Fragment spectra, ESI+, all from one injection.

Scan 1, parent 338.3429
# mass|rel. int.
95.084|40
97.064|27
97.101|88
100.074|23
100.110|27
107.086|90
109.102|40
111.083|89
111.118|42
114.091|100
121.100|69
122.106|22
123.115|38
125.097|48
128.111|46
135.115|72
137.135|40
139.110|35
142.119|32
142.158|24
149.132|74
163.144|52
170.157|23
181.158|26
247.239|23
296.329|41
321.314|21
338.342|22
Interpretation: Composition C22H44NO+; not identified further. Observed at 500 s.
Peaks:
m/z 95.084 C7H11+
m/z 97.064 C6H9O+
m/z 97.101 C7H13+
m/z 107.086 C8H11+
m/z 109.102 C8H13+
m/z 111.118 C8H15+
m/z 114.091 C6H12NO+
m/z 121.100 C9H13+
m/z 123.115 C9H15+
m/z 125.097 C8H13O+
m/z 139.110 C9H15O+
m/z 142.158 C9H20N+
m/z 149.132 C11H17+
m/z 181.158 C12H21O+
m/z 296.329 C20H42N+
m/z 321.314 C22H41O+
m/z 338.342 precursor

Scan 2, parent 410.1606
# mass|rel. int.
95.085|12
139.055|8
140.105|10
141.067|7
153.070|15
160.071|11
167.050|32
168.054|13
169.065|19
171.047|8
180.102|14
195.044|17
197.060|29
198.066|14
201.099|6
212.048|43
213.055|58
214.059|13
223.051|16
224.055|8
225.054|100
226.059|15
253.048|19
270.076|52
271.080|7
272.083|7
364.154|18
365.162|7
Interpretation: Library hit: C1CC(C(=O)O)CCC1CNC(=O)COc1ccc2c(c1)oc(=O)c1ccccc12; C23H23NO6; [M+H]+. Compound class: Phenylpropanoids and polyketides / Coumarins and derivatives. Observed at 282 s.
Peaks:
m/z 95.085 C7H11+
m/z 139.055 C11H7+
m/z 153.070 C12H9+
m/z 167.050 C12H7O+
m/z 169.065 C12H9O+
m/z 180.102 C10H14NO2+
m/z 195.044 C13H7O2+ from *c1ccc2c(c1)oc(=O)c1ccccc12
m/z 197.060 C13H9O2+ from *c1ccc2c(c1)oc(=O)c1ccccc12
m/z 213.055 C13H9O3+ from *Oc1ccc2c(c1)oc(=O)c1ccccc12
m/z 224.055 C10H10NO5+
m/z 225.054 C14H9O3+ from *COc1ccc2c(c1)oc(=O)c1ccccc12
m/z 253.048 C15H9O4+ from *C(=O)COc1ccc2c(c1)oc(=O)c1ccccc12
m/z 270.076 C15H12NO4+ from *NC(=O)COc1ccc2c(c1)oc(=O)c1ccccc12
m/z 364.154 C22H22NO4+

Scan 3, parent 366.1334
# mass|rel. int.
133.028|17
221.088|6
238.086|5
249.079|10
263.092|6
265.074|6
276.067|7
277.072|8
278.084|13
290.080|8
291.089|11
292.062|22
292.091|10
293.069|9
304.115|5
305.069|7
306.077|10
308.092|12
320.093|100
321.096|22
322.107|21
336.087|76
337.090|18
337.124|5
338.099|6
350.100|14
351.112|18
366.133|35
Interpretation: Ion C21H20NO5+, likely [M+H]+ of C21H19NO5; structure open. Observed at 241 s.
Peaks:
m/z 133.028 C8H5O2+
m/z 238.086 C15H12NO2+
m/z 263.092 C14H15O5+
m/z 276.067 C17H10NO3+
m/z 278.084 C17H12NO3+
m/z 290.080 C18H12NO3+
m/z 292.062 C17H10NO4+
m/z 306.077 C18H12NO4+
m/z 308.092 C18H14NO4+
m/z 320.093 C19H14NO4+
m/z 322.107 C19H16NO4+
m/z 336.087 C19H14NO5+
m/z 338.099 C19H16NO5+
m/z 350.100 C20H16NO5+
m/z 366.133 precursor

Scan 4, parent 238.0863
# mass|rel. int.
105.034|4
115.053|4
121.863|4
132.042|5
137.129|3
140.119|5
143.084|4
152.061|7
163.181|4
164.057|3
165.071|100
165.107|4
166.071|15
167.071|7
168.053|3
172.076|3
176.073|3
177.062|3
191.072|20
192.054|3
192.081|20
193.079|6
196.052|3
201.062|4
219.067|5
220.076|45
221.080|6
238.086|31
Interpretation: Composition C15H12NO2+; not identified further. Likely class: Quinolines and derivatives. Observed at 243 s.
Peaks:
m/z 165.071 C13H9+
m/z 192.081 C14H10N+
m/z 220.076 C15H10NO+
m/z 238.086 precursor

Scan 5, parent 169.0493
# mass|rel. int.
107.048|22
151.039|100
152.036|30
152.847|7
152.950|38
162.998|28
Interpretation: Ion C8H9O4+, likely [M+H]+ of C8H8O4; structure open. Observed at 288 s.
Possible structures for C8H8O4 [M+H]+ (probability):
5-methoxysalicylic acid, COc1ccc(O)c(C(=O)O)c1 (0.36)
2-methoxy-6-oxocyclohexa-1,3-diene-1-carboxylic acid, COC1=C(C(=O)O)C(=O)CC=C1 (0.03)
something else (0.61)
Peaks:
m/z 107.048 C7H7O+
m/z 151.039 C8H7O3+

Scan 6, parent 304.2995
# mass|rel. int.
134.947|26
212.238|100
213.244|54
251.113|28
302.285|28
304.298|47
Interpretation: Composition C21H38N+; not identified further. Likely class: Benzene and substituted derivatives. Observed at 471 s.
Peaks:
m/z 212.238 C14H30N+
m/z 304.298 precursor

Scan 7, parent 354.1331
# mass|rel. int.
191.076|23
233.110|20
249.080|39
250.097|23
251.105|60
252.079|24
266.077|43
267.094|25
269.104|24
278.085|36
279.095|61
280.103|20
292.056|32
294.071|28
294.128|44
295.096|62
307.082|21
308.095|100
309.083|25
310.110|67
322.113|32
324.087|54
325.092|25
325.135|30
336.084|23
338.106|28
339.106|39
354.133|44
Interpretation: Composition C20H20NO5+; not identified further. Observed at 237 s.
Peaks:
m/z 251.105 C17H15O2+
m/z 278.085 C17H12NO3+
m/z 295.096 C18H15O4+
m/z 308.095 C18H14NO4+
m/z 310.110 C18H16NO4+
m/z 324.087 C18H14NO5+
m/z 338.106 C19H16NO5+
m/z 354.133 precursor

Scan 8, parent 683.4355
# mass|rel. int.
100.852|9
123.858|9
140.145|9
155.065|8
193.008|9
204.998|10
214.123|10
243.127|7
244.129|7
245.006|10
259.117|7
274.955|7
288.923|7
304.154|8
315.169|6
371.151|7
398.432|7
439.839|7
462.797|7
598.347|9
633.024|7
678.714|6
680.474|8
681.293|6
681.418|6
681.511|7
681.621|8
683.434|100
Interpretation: Unknown. Observed at 373 s.

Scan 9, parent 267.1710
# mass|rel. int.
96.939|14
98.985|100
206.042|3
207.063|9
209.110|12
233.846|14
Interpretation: Composition C12H28O4P+; not identified further. Likely class: Organic phosphoric acids and derivatives. Observed at 350 s.
Possible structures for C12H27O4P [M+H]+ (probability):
Tributyl phosphate, CCCCOP(=O)(OCCCC)OCCCC (0.18)
Triisobutyl phosphate, CC(C)COP(=O)(OCC(C)C)OCC(C)C (0.05)
something else (0.77)
Peaks:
m/z 98.985 H4O4P+

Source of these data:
Mass spectrometer: maXis
Material: natural product library compound MLS001139239
Run type: standard
Method: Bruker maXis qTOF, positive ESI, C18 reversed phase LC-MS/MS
Project: NIH Natural Products Library
